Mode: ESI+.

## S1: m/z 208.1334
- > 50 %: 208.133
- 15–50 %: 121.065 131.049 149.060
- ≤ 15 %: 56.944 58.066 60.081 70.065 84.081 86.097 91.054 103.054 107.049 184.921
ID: The ion is C12H18NO2+. (p = 1.00). Retention 0.6 min.
Fragment ions: 208.133 C12H18NO2+ (precursor); 149.060 C9H9O2+ loss of C3H9N; 131.049 C9H7O+ loss of C3H11NO; 121.065 C8H9O+ loss of C4H9NO; 107.049 C7H7O+ loss of C5H11NO; 103.054 C8H7+ loss of C4H11NO2; 91.054 C7H7+ loss of C5H11NO2; 86.097 C5H12N+ loss of C7H6O2; 84.081 C5H10N+ loss of C7H8O2; 70.065 C4H8N+ loss of C8H10O2; 60.081 C3H10N+ loss of C9H8O2; 58.066 C3H8N+ loss of C9H10O2

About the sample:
Source given for the study: environmental samples
MS platform: Q Exactive
Preparation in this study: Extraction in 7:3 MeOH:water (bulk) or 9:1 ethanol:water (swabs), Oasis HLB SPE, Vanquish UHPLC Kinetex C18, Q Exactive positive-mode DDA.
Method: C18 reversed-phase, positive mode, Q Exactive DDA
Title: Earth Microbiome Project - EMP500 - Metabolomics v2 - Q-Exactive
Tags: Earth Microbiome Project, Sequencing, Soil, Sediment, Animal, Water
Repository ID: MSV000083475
